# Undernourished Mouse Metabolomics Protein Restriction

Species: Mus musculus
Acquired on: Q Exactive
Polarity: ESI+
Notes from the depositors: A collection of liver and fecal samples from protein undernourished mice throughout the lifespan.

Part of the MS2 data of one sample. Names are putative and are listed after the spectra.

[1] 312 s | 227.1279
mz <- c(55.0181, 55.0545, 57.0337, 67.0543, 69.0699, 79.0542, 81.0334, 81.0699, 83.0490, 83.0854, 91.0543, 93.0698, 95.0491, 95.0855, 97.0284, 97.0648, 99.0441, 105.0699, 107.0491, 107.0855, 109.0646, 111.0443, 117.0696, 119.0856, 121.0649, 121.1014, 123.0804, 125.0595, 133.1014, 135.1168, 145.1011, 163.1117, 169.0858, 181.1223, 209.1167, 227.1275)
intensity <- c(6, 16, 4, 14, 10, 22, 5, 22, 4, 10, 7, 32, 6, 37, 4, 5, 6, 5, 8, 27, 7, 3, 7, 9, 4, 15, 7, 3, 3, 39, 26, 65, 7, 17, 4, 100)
ann <- c("C3H3O+", "C4H7+", NA, "C5H7+", "C5H9+", "C6H7+", NA, "C6H9+", "C5H7O+", NA, "C7H7+", "C7H9+", "C6H7O+", "C7H11+", NA, "C6H9O+", "C5H7O2+", "C8H9+", "C7H7O+", "C8H11+", "C7H9O+", "C6H7O2+", "C9H9+", "C9H11+", "C8H9O+", "C9H13+", "C8H11O+", "C7H9O2+", NA, "C10H15+", "C11H13+", "C11H15O+", "C9H13O3+", "C11H17O2+", "C12H17O3+", "C12H19O4+ (precursor)")
[2] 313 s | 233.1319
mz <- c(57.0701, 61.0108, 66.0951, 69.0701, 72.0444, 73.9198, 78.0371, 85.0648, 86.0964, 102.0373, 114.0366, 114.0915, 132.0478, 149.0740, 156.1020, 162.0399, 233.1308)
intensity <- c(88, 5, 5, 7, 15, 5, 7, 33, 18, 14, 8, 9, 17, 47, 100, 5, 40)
ann <- c("C4H9+", "C2H5S+", NA, "C5H9+", "C3H6NO+", NA, "C2H8NS+", "C5H9O+", "C5H12N+", "C4H8NS+", "C5H8NS+", "C6H12NO+", "C5H10NOS+", "C5H13N2OS+", "C8H14NO2+", NA, "C10H21N2O2S+ (precursor)")
[3] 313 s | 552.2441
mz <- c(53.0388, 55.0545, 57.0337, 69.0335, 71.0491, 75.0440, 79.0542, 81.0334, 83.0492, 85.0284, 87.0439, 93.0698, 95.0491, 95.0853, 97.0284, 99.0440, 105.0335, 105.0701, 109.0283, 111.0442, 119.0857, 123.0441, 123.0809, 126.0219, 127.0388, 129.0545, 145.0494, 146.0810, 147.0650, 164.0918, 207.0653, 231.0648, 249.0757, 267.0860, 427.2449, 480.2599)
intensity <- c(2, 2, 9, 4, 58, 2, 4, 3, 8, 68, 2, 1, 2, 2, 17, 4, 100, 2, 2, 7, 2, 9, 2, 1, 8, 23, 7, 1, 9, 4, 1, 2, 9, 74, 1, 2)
ann <- c(NA, NA, "C3H5O+", "C4H5O+", "C4H7O+", NA, NA, NA, "C5H7O+", "C4H5O2+", NA, NA, NA, NA, "C5H5O2+", NA, "C7H5O+", NA, NA, "C6H7O2+", NA, "C7H7O2+", NA, NA, "C6H7O3+", "C6H9O3+", "C6H9O4+", NA, "C6H11O4+", NA, NA, NA, "C13H13O5+", "C13H15O6+", NA, NA)
[4] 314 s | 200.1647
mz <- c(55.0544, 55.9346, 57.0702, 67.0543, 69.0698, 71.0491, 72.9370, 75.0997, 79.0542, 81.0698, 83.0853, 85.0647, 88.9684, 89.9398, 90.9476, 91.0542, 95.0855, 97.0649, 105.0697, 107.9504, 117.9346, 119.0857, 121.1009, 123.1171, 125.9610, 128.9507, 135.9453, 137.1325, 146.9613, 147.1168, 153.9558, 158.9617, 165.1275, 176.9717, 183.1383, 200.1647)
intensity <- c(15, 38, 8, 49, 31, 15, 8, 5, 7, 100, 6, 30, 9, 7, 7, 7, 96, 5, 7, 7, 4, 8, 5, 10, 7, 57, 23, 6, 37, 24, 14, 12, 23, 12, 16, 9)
ann <- c("C4H7+", NA, "C4H9+", "C5H7+", "C5H9+", "C4H7O+", NA, NA, "C6H7+", "C6H9+", "C6H11+", "C5H9O+", NA, NA, NA, "C7H7+", "C7H11+", "C6H9O+", "C8H9+", NA, NA, "C9H11+", "C9H13+", "C9H15+", NA, NA, NA, "C10H17+", NA, "C11H15+", NA, NA, "C11H17O+", NA, "C11H19O2+", "C11H22NO2+ (precursor)")
[5] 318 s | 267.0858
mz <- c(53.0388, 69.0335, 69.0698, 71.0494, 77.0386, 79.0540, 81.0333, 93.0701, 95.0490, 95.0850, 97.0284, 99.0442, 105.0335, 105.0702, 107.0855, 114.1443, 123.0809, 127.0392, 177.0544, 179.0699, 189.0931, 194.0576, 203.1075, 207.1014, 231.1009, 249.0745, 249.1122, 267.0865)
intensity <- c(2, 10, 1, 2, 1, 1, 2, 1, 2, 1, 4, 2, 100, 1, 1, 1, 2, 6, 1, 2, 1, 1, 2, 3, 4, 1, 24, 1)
ann <- c(NA, "C4H5O+", NA, NA, NA, NA, NA, NA, NA, NA, NA, NA, "C7H5O+", NA, NA, NA, NA, "C6H7O3+", NA, NA, NA, NA, NA, NA, NA, NA, NA, "C13H15O6+ (precursor)")
[6] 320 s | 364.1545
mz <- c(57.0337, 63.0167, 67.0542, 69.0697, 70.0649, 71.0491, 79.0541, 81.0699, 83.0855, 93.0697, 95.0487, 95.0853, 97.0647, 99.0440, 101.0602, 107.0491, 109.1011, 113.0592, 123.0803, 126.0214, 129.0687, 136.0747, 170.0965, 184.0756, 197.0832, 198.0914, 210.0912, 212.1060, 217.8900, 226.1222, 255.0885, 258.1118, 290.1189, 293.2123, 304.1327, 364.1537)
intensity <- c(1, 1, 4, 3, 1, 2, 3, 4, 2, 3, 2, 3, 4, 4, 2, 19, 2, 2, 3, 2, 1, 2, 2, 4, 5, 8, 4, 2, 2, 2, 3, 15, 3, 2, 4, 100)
ann <- c("C3H5O+", NA, "C5H7+", "C5H9+", "C4H8N+", "C4H7O+", "C6H7+", "C6H9+", "C6H11+", "C7H9+", "C6H7O+", "C7H11+", "C6H9O+", "C5H7O2+", "C5H9O2+", "C7H7O+", "C8H13+", "C6H9O2+", "C8H11O+", NA, NA, "C8H10NO+", "C12H12N+", "C12H10NO+", "C13H11NO+•", "C13H12NO+", "C14H12NO+", "C14H14NO+", NA, "C15H16NO+", "C15H13NO3+•", "C15H16NO3+", NA, NA, "C20H18NO2+", "C22H22NO4+ (precursor)")
[7] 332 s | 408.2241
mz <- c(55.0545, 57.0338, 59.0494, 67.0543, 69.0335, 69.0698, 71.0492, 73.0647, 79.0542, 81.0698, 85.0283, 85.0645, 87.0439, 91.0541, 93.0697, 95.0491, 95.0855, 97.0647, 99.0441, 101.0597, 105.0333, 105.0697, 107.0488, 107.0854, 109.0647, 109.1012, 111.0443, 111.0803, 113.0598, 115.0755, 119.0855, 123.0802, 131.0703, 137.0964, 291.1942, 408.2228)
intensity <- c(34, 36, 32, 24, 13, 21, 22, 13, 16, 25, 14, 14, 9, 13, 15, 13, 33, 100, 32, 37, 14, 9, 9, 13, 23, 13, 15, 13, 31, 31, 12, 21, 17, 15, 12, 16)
ann <- c("C4H7+", "C3H5O+", "C3H7O+", "C5H7+", "C4H5O+", "C5H9+", "C4H7O+", "C4H9O+", "C6H7+", "C6H9+", "C4H5O2+", "C5H9O+", "C4H7O2+", "C7H7+", "C7H9+", "C6H7O+", "C7H11+", "C6H9O+", "C5H7O2+", "C5H9O2+", "C7H5O+", "C8H9+", "C7H7O+", "C8H11+", "C7H9O+", "C8H13+", "C6H7O2+", "C7H11O+", "C6H9O2+", "C6H11O2+", "C9H11+", "C8H11O+", "C6H11O3+", "C9H13O+", NA, "C18H34NO9+ (precursor)")
[8] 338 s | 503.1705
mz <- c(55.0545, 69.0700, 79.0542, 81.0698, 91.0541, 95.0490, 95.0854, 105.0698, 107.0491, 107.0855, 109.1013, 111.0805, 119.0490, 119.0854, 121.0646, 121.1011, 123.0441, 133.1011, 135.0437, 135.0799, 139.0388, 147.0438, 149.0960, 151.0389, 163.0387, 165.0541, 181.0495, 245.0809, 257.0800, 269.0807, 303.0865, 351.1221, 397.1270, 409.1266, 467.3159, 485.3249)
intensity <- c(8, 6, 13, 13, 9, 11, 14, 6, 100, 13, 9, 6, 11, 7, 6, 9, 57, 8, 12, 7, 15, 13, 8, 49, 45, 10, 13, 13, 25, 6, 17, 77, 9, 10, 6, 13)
ann <- c("C4H7+", "C5H9+", "C6H7+", "C6H9+", "C7H7+", "C6H7O+", "C7H11+", "C8H9+", "C7H7O+", "C8H11+", "C8H13+", "C7H11O+", "C8H7O+", "C9H11+", "C8H9O+", "C9H13+", "C7H7O2+", "C10H13+", "C8H7O2+", "C9H11O+", "C7H7O3+", "C9H7O2+", "C10H13O+", "C8H7O3+", "C9H7O3+", "C9H9O3+", "C9H9O4+", "C14H13O4+", "C15H13O4+", "C16H13O4+", "C16H15O6+", "C21H19O5+", "C22H21O7+", "C23H21O7+", NA, NA)
[9] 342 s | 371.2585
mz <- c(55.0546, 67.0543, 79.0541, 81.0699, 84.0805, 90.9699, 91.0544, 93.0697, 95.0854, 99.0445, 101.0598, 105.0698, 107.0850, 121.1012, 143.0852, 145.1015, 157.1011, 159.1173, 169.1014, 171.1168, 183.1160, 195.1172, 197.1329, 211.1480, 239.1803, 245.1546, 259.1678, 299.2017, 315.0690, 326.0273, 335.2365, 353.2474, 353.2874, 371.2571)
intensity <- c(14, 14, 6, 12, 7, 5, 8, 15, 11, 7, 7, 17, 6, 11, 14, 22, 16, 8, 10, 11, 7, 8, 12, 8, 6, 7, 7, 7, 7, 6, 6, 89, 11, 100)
ann <- c("C4H7+", "C5H7+", "C6H7+", "C6H9+", NA, NA, "C7H7+", "C7H9+", "C7H11+", "C5H7O2+", "C5H9O2+", "C8H9+", "C8H11+", "C9H13+", "C11H11+", "C11H13+", "C12H13+", "C12H15+", "C13H13+", "C13H15+", "C14H15+", "C15H15+", "C15H17+", "C16H19+", "C18H23+", "C16H21O2+", NA, "C20H27O2+", NA, NA, "C24H31O+", "C24H33O2+", NA, "C24H35O3+ (precursor)")
[10] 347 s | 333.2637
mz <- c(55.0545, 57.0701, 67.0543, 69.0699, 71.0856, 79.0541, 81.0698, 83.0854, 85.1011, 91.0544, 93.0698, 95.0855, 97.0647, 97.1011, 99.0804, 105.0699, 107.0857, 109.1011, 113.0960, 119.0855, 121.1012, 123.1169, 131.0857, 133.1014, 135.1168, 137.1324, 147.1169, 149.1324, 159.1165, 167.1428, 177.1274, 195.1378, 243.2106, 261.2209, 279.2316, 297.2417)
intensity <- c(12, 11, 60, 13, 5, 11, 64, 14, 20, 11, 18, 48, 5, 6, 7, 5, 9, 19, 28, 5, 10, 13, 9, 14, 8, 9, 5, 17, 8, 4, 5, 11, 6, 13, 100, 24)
ann <- c("C4H7+", "C4H9+", "C5H7+", "C5H9+", "C5H11+", "C6H7+", "C6H9+", "C6H11+", "C6H13+", "C7H7+", "C7H9+", "C7H11+", "C6H9O+", "C7H13+", "C6H11O+", NA, "C8H11+", "C8H13+", "C7H13O+", "C9H11+", "C9H13+", "C9H15+", NA, "C10H13+", "C10H15+", "C10H17+", "C11H15+", "C11H17+", NA, "C11H19O+", NA, NA, "C18H27+", "C18H29O+", "C18H31O2+", "C18H33O3+")
[11] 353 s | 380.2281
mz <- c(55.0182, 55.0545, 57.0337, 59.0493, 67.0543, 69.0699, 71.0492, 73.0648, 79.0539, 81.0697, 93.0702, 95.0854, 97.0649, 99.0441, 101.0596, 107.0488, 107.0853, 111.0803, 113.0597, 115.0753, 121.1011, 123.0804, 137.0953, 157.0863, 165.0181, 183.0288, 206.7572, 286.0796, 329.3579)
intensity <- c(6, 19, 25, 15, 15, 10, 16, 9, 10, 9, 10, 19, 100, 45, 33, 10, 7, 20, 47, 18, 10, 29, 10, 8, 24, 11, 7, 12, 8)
ann <- c("C3H3O+", "C4H7+", "C3H5O+", "C3H7O+", "C5H7+", "C5H9+", "C4H7O+", "C4H9O+", "C6H7+", "C6H9+", "C7H9+", "C7H11+", "C6H9O+", "C5H7O2+", "C5H9O2+", "C7H7O+", "C8H11+", "C7H11O+", "C6H9O2+", "C6H11O2+", "C9H13+", "C8H11O+", "C9H13O+", "C8H13O3+", "C8H5O4+", "C8H7O5+", NA, NA, NA)
[12] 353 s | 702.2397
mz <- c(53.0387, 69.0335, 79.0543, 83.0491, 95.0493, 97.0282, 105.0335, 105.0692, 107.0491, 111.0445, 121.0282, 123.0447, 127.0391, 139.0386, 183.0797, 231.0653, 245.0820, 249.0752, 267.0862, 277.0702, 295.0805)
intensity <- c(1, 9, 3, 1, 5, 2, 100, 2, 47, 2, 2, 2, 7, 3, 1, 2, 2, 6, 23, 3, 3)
ann <- c(NA, "C4H5O+", NA, NA, "C6H7O+", NA, "C7H5O+", NA, "C7H7O+", NA, NA, NA, "C6H7O3+", NA, NA, NA, NA, "C13H13O5+", "C13H15O6+", NA, NA)
[13] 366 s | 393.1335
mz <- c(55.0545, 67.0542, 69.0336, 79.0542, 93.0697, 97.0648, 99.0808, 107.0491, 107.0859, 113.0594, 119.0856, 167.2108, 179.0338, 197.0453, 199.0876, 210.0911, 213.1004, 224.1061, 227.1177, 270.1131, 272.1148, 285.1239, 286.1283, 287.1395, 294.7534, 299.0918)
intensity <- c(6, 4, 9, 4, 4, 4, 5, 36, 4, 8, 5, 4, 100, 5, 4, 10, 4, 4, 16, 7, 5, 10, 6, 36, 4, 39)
ann <- c("C4H7+", NA, "C4H5O+", "C6H7+", NA, NA, "C6H11O+", "C7H7O+", "C8H11+", "C6H9O2+", "C9H11+", NA, "C9H7O4+", "C9H9O5+", NA, NA, NA, NA, NA, NA, NA, NA, NA, NA, NA, "C17H15O5+")
[14] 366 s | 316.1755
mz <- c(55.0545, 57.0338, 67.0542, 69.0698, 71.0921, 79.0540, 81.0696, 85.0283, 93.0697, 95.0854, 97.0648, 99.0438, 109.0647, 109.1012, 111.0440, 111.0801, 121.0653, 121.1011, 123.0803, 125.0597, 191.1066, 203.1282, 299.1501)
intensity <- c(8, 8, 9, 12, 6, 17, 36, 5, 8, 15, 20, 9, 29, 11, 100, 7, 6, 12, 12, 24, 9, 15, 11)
ann <- c("C4H7+", "C3H5O+", "C5H7+", "C5H9+", NA, "C6H7+", "C6H9+", "C4H5O2+", "C7H9+", "C7H11+", "C6H9O+", "C5H7O2+", "C7H9O+", "C8H13+", "C6H7O2+", "C7H11O+", "C8H9O+", "C9H13+", "C8H11O+", "C7H9O2+", "C12H15O2+", "C10H19O4+", "C15H23O6+")
[15] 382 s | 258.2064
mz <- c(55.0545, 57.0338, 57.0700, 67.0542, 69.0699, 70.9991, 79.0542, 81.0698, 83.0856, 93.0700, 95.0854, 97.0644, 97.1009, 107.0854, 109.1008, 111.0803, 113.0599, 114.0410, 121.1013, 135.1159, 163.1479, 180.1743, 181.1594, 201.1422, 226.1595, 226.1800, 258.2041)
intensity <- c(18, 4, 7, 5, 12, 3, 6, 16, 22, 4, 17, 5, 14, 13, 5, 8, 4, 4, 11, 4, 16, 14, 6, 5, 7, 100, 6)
ann <- c("C4H7+", NA, "C4H9+", "C5H7+", "C5H9+", NA, "C6H7+", "C6H9+", "C6H11+", "C7H9+", "C7H11+", "C6H9O+", "C7H13+", "C8H11+", "C8H13+", "C7H11O+", NA, NA, "C9H13+", "C10H15+", "C12H19+", "C12H22N+", "C12H21O+", NA, NA, "C13H24NO2+", "C14H28NO3+ (precursor)")
[16] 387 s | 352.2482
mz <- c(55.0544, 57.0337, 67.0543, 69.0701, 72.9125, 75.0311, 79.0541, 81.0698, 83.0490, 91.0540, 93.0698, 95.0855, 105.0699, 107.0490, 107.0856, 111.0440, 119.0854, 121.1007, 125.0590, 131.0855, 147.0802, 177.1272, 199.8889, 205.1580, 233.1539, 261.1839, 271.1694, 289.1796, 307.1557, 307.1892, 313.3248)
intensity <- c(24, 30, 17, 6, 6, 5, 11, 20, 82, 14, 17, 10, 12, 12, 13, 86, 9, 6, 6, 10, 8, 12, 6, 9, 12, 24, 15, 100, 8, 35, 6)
ann <- c("C4H7+", "C3H5O+", "C5H7+", "C5H9+", NA, NA, "C6H7+", "C6H9+", "C5H7O+", "C7H7+", "C7H9+", "C7H11+", "C8H9+", "C7H7O+", "C8H11+", "C6H7O2+", "C9H11+", "C9H13+", "C7H9O2+", "C10H11+", "C10H11O+", "C12H17O+", NA, "C14H21O+", "C15H21O2+", "C17H25O2+", "C18H23O2+", "C18H25O3+", NA, "C18H27O4+", NA)
[17] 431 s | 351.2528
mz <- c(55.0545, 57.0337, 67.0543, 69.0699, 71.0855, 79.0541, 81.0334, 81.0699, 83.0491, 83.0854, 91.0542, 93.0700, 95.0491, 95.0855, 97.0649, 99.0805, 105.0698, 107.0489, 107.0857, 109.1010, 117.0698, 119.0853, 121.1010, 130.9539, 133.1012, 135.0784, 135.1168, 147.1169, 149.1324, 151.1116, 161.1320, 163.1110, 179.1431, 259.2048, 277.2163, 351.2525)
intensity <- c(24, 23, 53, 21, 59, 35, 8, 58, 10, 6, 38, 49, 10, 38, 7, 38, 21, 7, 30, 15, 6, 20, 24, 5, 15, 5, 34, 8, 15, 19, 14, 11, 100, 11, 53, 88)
ann <- c("C4H7+", "C3H5O+", "C5H7+", "C5H9+", "C5H11+", "C6H7+", "C5H5O+", "C6H9+", "C5H7O+", "C6H11+", "C7H7+", "C7H9+", "C6H7O+", "C7H11+", "C6H9O+", "C6H11O+", "C8H9+", "C7H7O+", "C8H11+", "C8H13+", "C9H9+", "C9H11+", "C9H13+", NA, "C10H13+", NA, "C10H15+", "C11H15+", "C11H17+", "C10H15O+", "C12H17+", "C11H15O+", "C12H19O+", "C18H27O+", "C18H29O2+", "C21H35O4+ (precursor)")
[18] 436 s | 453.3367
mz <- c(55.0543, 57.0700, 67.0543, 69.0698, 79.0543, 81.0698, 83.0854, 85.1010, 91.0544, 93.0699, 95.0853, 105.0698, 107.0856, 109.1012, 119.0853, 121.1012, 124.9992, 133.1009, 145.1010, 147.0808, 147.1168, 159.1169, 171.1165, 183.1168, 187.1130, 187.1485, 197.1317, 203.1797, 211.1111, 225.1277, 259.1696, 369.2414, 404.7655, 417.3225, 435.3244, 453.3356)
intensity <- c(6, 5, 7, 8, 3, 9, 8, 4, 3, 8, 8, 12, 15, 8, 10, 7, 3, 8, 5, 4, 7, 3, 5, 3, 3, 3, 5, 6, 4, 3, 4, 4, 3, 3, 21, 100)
ann <- c("C4H7+", "C4H9+", "C5H7+", "C5H9+", "C6H7+", "C6H9+", "C6H11+", "C6H13+", "C7H7+", "C7H9+", "C7H11+", "C8H9+", "C8H11+", "C8H13+", "C9H11+", "C9H13+", NA, "C10H13+", "C11H13+", "C10H11O+", "C11H15+", "C12H15+", "C13H15+", "C14H15+", NA, "C14H19+", "C15H17+", "C15H23+", "C15H15O+", "C16H17O+", "C17H23O2+", "C24H33O3+", NA, NA, "C30H43O2+", "C30H45O3+ (precursor)")

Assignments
1 (227.1279): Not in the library, but it fragments like Dihydroactinidiolide (CC1(C)CCCC2(C)OC(=O)C=C12) offset by +46.0055 = +CH2O2. Likely C12H18O4, observed as [M+H]+. The scaffold is a hypothesis.
2 (233.1319): Ion C10H21N2O2S+, likely [M+H]+ of C10H20N2O2S; structure open. Class: Carboxylic acids and derivatives. Estimated probability 0.99.
Ranked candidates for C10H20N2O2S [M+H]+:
CCC(C)C(=O)NCCC(=O)NCCS (in silico) 15%
other 85%
3 (552.2441): Ion C27H38NO11+, likely [M+NH4]+ of C27H34O11; structure open. Class: Organooxygen compounds. Estimated probability 0.99.
4 (200.1647): Composition C11H22NO2+; not identified further.
5 (267.0858): Composition C13H15O6+; not identified further. Possibly formed in the source.
6 (364.1545): Precursor ion composition C22H22NO4+; no structure assigned.
7 (408.2241): Ion C18H34NO9+, likely [M+NH4]+ of C18H30O9; structure open. Estimated probability 0.96.
8 (503.1705): Ion C29H27O8+, likely [M+H]+ of C29H26O8; structure open. Class: Diarylheptanoids. Estimated probability 0.95.
9 (371.2585): Ion C24H35O3+, likely [M+H-2H2O]+ of C24H38O5; structure open. Class: Steroids and steroid derivatives.
Ranked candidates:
CC(CCC(=O)O)C1CCC2=C3C(O)CC4CC(O)CCC4(C)C3CC(O)C21C as [M+H-2H2O]+ 20%
3-Oxo-5beta-chola-7,11-dien-24-oic Acid, CC(CCC(=O)O)C1CCC2C3=CCC4CC(=O)CCC4(C)C3C=CC21C as [M+H]+ 6%
other 74%
10 (333.2637): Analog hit: FA 18:1;O2 | [M+H]+ | delta +18.0106 | +H2O. That gives C18H37O5+. Likely change: water added: a hydrated form, or a less dehydrated ion of the same compound. The scaffold is a hypothesis.
11 (380.2281): Ion C17H34NO8+, likely [M+NH4]+ of C17H30O8; structure open. Estimated probability 0.93.
12 (702.2397): Ion C34H40NO15+, likely [M+NH4]+ of C34H36O15; structure open. Estimated probability 0.98.
13 (393.1335): Ion C23H21O6+, likely [M+H]+ of C23H20O6; structure open. Class: Diarylheptanoids. Estimated probability 0.96.
Ranked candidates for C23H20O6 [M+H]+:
COc1cc(O)c(Cc2ccccc2O)c(O)c1C(=O)C=Cc1ccc(O)cc1 9%
COc1cc(O)c(Cc2ccccc2O)c2c1C(=O)CC(c1ccc(O)cc1)O2 (in silico) 5%
Methylphelligrin B, COc1cc(O)c2c(c1Cc1ccccc1O)OC(c1ccc(O)cc1)CC2=O 5%
methylphelligrin A, COc1cc2c(c(O)c1Cc1ccccc1O)C(=O)CC(c1ccc(O)cc1)O2 4%
other 77%
14 (316.1755): Ion C15H26NO6+, likely [M+NH4]+ of C15H22O6; structure open.
15 (258.2064): Ion C14H28NO3+, likely [M+H]+ of C14H27NO3; structure open. Estimated probability 0.98.
16 (352.2482): Composition C20H34NO4+; not identified further. Estimated probability 1.00.
17 (351.2528): Composition C21H35O4+; not identified further. Estimated probability 1.00.
18 (453.3367): Composition C30H45O3+; not identified further. Estimated probability 1.00.
